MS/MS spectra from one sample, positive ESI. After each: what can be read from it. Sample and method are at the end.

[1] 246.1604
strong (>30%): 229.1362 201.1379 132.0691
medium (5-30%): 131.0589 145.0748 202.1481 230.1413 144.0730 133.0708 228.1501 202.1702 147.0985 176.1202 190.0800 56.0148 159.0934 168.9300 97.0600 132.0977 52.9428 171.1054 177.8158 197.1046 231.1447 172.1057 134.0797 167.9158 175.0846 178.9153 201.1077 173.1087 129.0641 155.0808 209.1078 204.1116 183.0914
Formula C14H19N3O ([M+H]+), rings plus double bonds: 7. No structure assigned. RT 163 s.
Peak formulas, by exact mass: 56.0148 C2H2NO+ (C12H18N2 lost); 131.0589 C8H7N2+ (C6H13NO lost); 145.0748 C9H9N2+ (C5H11NO lost); 159.0934 C10H11N2+ (C4H9NO lost); 173.1087 C11H13N2+ (C3H7NO lost); 175.0846 C10H11N2O+ (C4H9N lost); 183.0914 C12H11N2+ (C2H9NO lost); 201.1379 C13H17N2+ (CH3NO lost); 204.1116 C11H14N3O+ (C3H6 lost); 228.1501 C14H18N3+ (H2O lost); 229.1362 C14H17N2O+ (NH3 lost)

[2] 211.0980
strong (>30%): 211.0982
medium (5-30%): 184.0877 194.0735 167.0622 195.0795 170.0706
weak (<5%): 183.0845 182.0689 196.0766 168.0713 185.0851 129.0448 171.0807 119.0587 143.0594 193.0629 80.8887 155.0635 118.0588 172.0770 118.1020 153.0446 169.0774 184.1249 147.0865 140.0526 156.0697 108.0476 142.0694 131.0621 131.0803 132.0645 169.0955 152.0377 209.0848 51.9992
Ion formula C12H11N4+; adduct and structure open. Class: Diazanaphthalenes. RT 185 s.
Peak formulas, by exact mass: 119.0587 C7H7N2+ (C5H4N2 lost); 129.0448 C8H5N2+ (C4H6N2 lost); 131.0621 C8H7N2+ (C4H4N2 lost); 143.0594 C9H7N2+ (C3H4N2 lost); 167.0622 C11H7N2+ (CH4N2 lost); 169.0774 C11H9N2+ (CH2N2 lost); 170.0706 C10H8N3+ (C2H3N lost); 184.0877 C11H10N3+ (HCN lost); 194.0735 C12H8N3+ (NH3 lost); 211.0982 precursor

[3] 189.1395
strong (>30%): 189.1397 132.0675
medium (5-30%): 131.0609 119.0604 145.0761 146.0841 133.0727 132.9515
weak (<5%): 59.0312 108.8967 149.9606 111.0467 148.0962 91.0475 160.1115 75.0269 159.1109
Ion C12H17N2+, likely [M+H]+ of C12H16N2; structure open. RT 203 s.
Peak formulas, by exact mass: 119.0604 C7H7N2+ (C5H10 lost); 131.0609 C8H7N2+ (C4H10 lost); 145.0761 C9H9N2+ (C3H8 lost); 189.1397 precursor
Ranked candidates for C12H16N2 [M+H]+: 2-pentyl-1H-benzimidazole, CCCCCc1nc2ccccc2[nH]1, p=0.30; 2-(3-methylbutyl)-1H-benzimidazole, CC(C)CCc1nc2ccccc2[nH]1, p=0.06; none of these, p=0.64

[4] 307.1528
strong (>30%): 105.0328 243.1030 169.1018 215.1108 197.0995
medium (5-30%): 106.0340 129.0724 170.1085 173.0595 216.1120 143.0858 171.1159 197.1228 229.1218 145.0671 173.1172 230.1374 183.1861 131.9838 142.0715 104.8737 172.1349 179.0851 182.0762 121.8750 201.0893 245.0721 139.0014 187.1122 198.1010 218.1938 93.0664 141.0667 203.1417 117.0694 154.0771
Ion formula C17H23O5+; adduct and structure open. RT 375 s.
Peak formulas, by exact mass: 105.0328 C7H5O+; 117.0694 C9H9+ (C8H14O5 lost); 143.0858 C11H11+ (C6H12O5 lost); 169.1018 C13H13+ (C4H10O5 lost); 171.1159 C13H15+ (C4H8O5 lost); 173.0595 C11H9O2+ (C6H14O3 lost); 173.1172 C9H17O3+ (C8H6O2 lost); 179.0851 C14H11+ (C3H12O5 lost); 187.1122 C13H15O+ (C4H8O4 lost); 201.0893 C13H13O2+ (C4H10O3 lost); 203.1417 C14H19O+ (C3H4O4 lost); 229.1218 C15H17O2+ (C2H6O3 lost); 243.1030 C15H15O3+ (C2H8O2 lost)

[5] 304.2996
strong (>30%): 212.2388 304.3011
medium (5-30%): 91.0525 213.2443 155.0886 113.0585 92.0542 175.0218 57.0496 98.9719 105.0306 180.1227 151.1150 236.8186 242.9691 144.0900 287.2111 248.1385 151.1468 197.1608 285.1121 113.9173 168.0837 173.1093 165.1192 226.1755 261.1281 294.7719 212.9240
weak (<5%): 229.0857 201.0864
Ion formula C21H38N+; adduct and structure open. Class: Benzene and substituted derivatives. RT 382 s.
Peak formulas, by exact mass: 91.0525 C7H7+; 151.1468 C11H19+ (C10H19N lost); 212.2388 C14H30N+ (C7H8 lost); 304.3011 precursor

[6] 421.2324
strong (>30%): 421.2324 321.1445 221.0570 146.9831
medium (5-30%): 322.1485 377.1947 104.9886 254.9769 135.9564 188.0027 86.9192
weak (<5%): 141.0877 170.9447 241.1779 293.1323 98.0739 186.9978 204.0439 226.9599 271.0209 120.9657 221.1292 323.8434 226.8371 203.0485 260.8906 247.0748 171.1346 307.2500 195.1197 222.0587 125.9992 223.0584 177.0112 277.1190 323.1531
C18H39O7P, [M+Na]+: Tri(butoxyethyl)phosphate or an isomer (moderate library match). CCCCOCCOP(=O)(OCCOCCCC)OCCOCCCC. Compound class: Organic acids and derivatives > Organic phosphoric acids and derivatives. RT 448 s.
Peak formulas, by exact mass: 141.0877 C6H14NaO2+; 321.1445 C12H27NaO6P+ (C6H12O lost); 421.2324 precursor

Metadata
Mass spectrometer: impact
Material: sea surface water
Extract: carbon solid-phase filter
Method: injection 20 uL
Project: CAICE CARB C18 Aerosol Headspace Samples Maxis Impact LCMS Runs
